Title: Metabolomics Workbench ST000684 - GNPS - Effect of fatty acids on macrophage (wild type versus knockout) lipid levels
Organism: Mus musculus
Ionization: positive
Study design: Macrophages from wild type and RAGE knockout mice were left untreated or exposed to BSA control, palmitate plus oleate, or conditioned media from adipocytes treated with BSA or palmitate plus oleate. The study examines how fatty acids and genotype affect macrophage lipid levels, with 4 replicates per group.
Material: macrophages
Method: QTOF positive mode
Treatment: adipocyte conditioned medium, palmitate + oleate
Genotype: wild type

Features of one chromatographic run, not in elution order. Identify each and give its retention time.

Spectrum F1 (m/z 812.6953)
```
794.6848 <100> C48H92NO7+ (H2O lost)
632.6321 <55> C42H82NO2+ (C6H12O6 lost)
614.6223 <23> C42H80NO+ (C6H14O7 lost)
812.6956 <18> precursor
264.2682 <15> C18H34N+
650.6442 <12> C42H84NO3+ (C6H10O5 lost)
616.6390 <6> C42H82NO+ (C6H12O7 lost)
602.6235 <5> C41H80NO+
282.2795 <4> C18H36NO+
252.2689 <3>
368.3885 <2>
```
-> Likely formula C48H93NO8 ([M+H]+, ion C48H94NO8+). Likely class: Sphingolipids. Confidence 1.00. It comes off at 8.3 min.

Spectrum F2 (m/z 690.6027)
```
690.6033 <100> precursor
673.5767 <71> C43H77O5+ (NH3 lost)
341.3055 <55> C21H41O3+
389.3065 <40> C25H41O3+
655.5639 <37> C43H75O4+ (H2O + NH3 lost)
315.2668 <16> C22H35O+
297.2579 <6> C22H33+
313.2742 <5> C19H37O3+
417.3364 <4> C27H45O3+
413.2663 <3>
575.4978 <3>
217.1952 <3>
339.2892 <2>
203.1791 <2>
391.3222 <2>
343.2972 <2>
```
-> Lipid: DG 18:0_22:4 (C43H76O5, [M+NH4]+). It comes off at 8.3 min.

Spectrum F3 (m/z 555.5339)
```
537.5248 <100> C35H69O3+ (H2O lost)
313.2740 <90> C19H37O3+
555.5347 <34> precursor
71.0873 <2>
```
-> The ion is C35H71O4+. Likely class: Glycerolipids. Confidence 1.00. It comes off at 8.3 min.

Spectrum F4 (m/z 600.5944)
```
565.5526 <100> C37H73O3+ (H2O + NH3 lost)
313.2720 <54> C19H37O3+
583.5649 <54> C37H75O4+ (NH3 lost)
600.5987 <19> precursor
341.3036 <12>
415.2478 <6>
383.3218 <4>
439.3819 <2>
583.4267 <2>
```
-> Likely formula C37H74O4 ([M+NH4]+, ion C37H78NO4+). Likely class: Glycerolipids. Confidence 0.99. It comes off at 8.8 min.

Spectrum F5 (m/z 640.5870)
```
605.5492 <100> C39H73O4+ (H2O + NH3 lost)
341.3047 <62> C21H41O3+
339.2894 <61> C21H39O3+
640.5866 <18> precursor
623.5624 <11> C39H75O5+ (NH3 lost)
367.3208 <4>
313.2740 <3>
265.2538 <2>
```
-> DG 18:0_18:1, C39H74O5, [M+NH4]+; diacylglycerol by its class-specific fragments. Double-bond positions are not determined. It comes off at 8.4 min.

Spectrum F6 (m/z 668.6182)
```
633.5817 <100> C41H77O4+ (H2O + NH3 lost)
668.6183 <59> precursor
369.3348 <36> C23H45O3+
339.2878 <32> C21H39O3+
650.6973 <10>
651.5977 <6>
609.6331 <5>
280.3206 <4>
395.3484 <3>
397.3604 <3>
367.3200 <3>
313.2749 <3>
553.5135 <2>
651.5629 <2>
341.2988 <2>
59.0626 <2>
```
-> diacylglycerol; DG 18:1_20:0; C41H78O5; [M+NH4]+. It comes off at 8.9 min.

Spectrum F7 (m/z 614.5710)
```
579.5334 <100> C37H71O4+ (H2O + NH3 lost)
341.3055 <65> C21H41O3+
313.2738 <63> C19H37O3+
614.5715 <23> precursor
597.5449 <8> C37H73O5+ (NH3 lost)
```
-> diacylglycerol; DG 16:0_18:0; C37H72O5; [M+NH4]+. It comes off at 8.3 min.

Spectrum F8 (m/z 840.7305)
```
822.7189 <100> C50H96NO7+ (H2O lost)
840.7182 <77> precursor
655.5649 <68>
660.6631 <53> C44H86NO2+ (C6H12O6 lost)
642.6515 <11> C44H84NO+ (C6H14O7 lost)
264.2664 <11>
292.2996 <6> C20H38N+
678.6757 <5> C44H88NO3+ (C6H10O5 lost)
780.5543 <2>
```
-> Likely formula C50H97NO8 ([M+H]+, ion C50H98NO8+). Likely class: Sphingolipids. Confidence 0.95. It comes off at 8.8 min.

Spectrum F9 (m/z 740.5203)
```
740.5224 <100> precursor
599.5012 <47> C39H67O4+ (C2H8NO4P lost)
625.5246 <13>
696.6182 <11>
634.6359 <10>
672.6320 <9>
633.6439 <9>
88.1127 <9> C5H14N+
635.6419 <7>
652.6464 <6>
467.3827 <6>
313.2757 <5> C22H35N+•
632.6175 <5>
705.6667 <5>
350.3424 <4> C23H44NO+
705.5875 <4>
132.1389 <4> C7H18NO+
705.6395 <3>
651.6486 <3>
633.6072 <3>
723.4925 <3> C41H72O8P+ (NH3 lost)
634.6627 <3>
```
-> phosphatidylethanolamine; PE 36:4; C41H74NO8P; [M+H]+. It comes off at 8.9 min.

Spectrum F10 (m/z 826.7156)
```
808.7029 <100> C49H94NO7+ (H2O lost)
646.6529 <44> C43H84NO2+ (C6H12O6 lost)
264.2679 <16> C18H34N+
628.6410 <8> C43H82NO+ (C6H14O7 lost)
664.6603 <6> C43H86NO3+ (C6H10O5 lost)
627.5421 <5>
641.5778 <4>
616.6400 <3>
278.2835 <3>
685.6155 <2>
```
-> Likely formula C49H95NO8 ([M+H]+, ion C49H96NO8+). Likely class: Sphingolipids. Confidence 0.99. It comes off at 8.6 min.

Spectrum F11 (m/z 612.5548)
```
577.5175 <100> C37H69O4+ (H2O + NH3 lost)
612.5574 <61> precursor
313.2736 <53> C19H37O3+
339.2884 <48> C21H39O3+
595.5179 <6>
595.5490 <4>
```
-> Lipid: DG 16:0_18:1 (C37H70O5, [M+NH4]+). It comes off at 8.3 min.

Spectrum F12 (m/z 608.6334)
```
608.6333 <100> precursor
590.6238 <42> C40H80NO+ (H2O lost)
268.2993 <31> C18H38N+
340.3575 <13> C22H46NO+
286.3101 <6> C18H40NO+
591.6072 <1>
```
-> The ion is C40H82NO2+. Likely class: Fatty Acyls. Confidence 1.00. It comes off at 8.9 min.

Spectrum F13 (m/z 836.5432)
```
651.5320 <100>
836.5422 <81> precursor
777.5956 <6>
389.3063 <5> C25H41O3+
547.4669 <3>
653.6008 <3>
575.5107 <3>
448.3513 <3>
695.6419 <2>
801.7084 <2>
749.4824 <2>
716.4545 <2>
```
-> Fragments are those of a phosphatidylserine. Mass fits PS 40:6, C46H78NO10P, as [M+H]+. It comes off at 8.6 min.

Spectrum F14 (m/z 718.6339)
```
718.6292 <100> precursor
603.5350 <46> C39H71O4+ (C6H13NO lost)
701.6053 <44> C45H81O5+ (NH3 lost)
577.5186 <41> C37H69O4+ (C8H15NO lost)
341.3042 <23> C21H41O3+
417.3343 <22> C27H45O3+
683.5966 <19> C45H79O4+ (H2O + NH3 lost)
343.2959 <7>
683.5623 <3>
339.2851 <3>
325.2917 <2>
399.3344 <2>
609.5812 <1>
578.5394 <1>
716.3896 <1>
700.7042 <1>
184.0698 <1>
617.1831 <1>
```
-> Level 3: DG 18:0_24:4 | C45H80O5 | [M+NH4]+. It comes off at 8.8 min.

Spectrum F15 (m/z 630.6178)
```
630.6135 <100>
264.2684 <41> C18H34N+
612.6078 <15> C42H78NO+ (H2O lost)
282.2798 <8> C18H36NO+
252.2677 <5> C17H34N+
600.6082 <4> C41H78NO+ (CH2O lost)
628.6078 <1>
```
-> The ion is C42H80NO2+. Likely class: Sphingolipids. Confidence 1.00. It comes off at 8.5 min.

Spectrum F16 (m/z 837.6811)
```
837.6818 <100> precursor
778.6085 <24> C44H86NNaO6P+ (C3H9N lost)
654.6158 <12>
835.0019 <1>
779.6130 <1>
```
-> Lipid SM 42:1;O2 (C47H95N2O6P, [M+Na]+); chains and positions are not fixed. Confidence 0.94. It comes off at 8.1 min.

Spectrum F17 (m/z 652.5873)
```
634.6426 <100>
617.5491 <96> C40H73O4+ (H2O + NH3 lost)
339.2902 <26> C21H39O3+
353.3054 <23> C22H41O3+
265.2716 <18>
264.2704 <15>
616.6293 <10>
266.2744 <8>
635.5795 <5>
635.5394 <4>
351.2886 <3>
341.3067 <3>
283.2802 <3>
632.6297 <3>
337.2777 <2>
282.2801 <2>
```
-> Lipid: DG 18:1_19:1 (C40H74O5, [M+NH4]+). Chain lengths come from the fragments; sn-positions and double-bond positions are open. It comes off at 8.3 min.

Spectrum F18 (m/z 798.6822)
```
780.6726 <100> C47H90NO7+ (H2O lost)
618.6191 <50> C41H80NO2+ (C6H12O6 lost)
798.6844 <39> precursor
264.2684 <23> C18H34N+
600.6080 <14> C41H78NO+ (C6H14O7 lost)
636.6277 <6> C41H82NO3+ (C6H10O5 lost)
602.6177 <3>
282.2787 <3>
781.6786 <2>
588.6071 <2>
```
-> Likely formula C47H91NO8 ([M+H]+, ion C47H92NO8+). Likely class: Sphingolipids. Confidence 1.00. It comes off at 8.1 min.

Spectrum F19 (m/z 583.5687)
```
565.5566 <100> C37H73O3+ (H2O lost)
313.2730 <55> C19H37O3+
583.5663 <51> precursor
341.3019 <14>
257.2509 <4>
566.5643 <4>
312.2818 <3>
85.1051 <2>
71.0879 <2>
239.2358 <2>
```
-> The ion is C37H75O4+. Likely class: Glycerolipids. Confidence 1.00. It comes off at 8.8 min.

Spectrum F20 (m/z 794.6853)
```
794.6849 <100> precursor
264.2691 <16> C18H34N+
614.6231 <12> C42H80NO+ (C6H12O6 lost)
632.6325 <5> C42H82NO2+ (C6H10O5 lost)
616.6406 <4> C42H82NO+ (C6H10O6 lost)
602.6197 <2> C41H80NO+ (C7H12O6 lost)
282.2797 <1> C18H36NO+
252.2693 <1> C17H34N+
368.3896 <1> C24H50NO+
792.1452 <1>
444.3315 <1>
```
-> Likely formula C48H93NO8 ([M+H-H2O]+, ion C48H92NO7+). Likely class: Sphingolipids. Confidence 0.99. It comes off at 8.3 min.

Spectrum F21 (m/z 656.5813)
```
656.5803 <100> precursor
439.3777 <38> C27H51O4+
495.4402 <14> C31H59O4+ (C8H19NO2 lost)
383.3151 <13> C23H43O4+
411.3479 <11> C25H47O4+
467.4118 <10> C29H55O4+ (C10H23NO2 lost)
309.0445 <3>
517.4747 <3>
621.5791 <2>
591.3798 <2>
591.3549 <2>
183.1749 <2>
523.4734 <1>
517.9823 <1>
517.9592 <1>
337.0833 <1>
281.0157 <1>
579.3298 <1>
621.6070 <1>
383.2615 <1>
```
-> [M+NH4]+ of TG 36:0, C39H74O6 (rule-based lipid annotation). It comes off at 8.7 min.
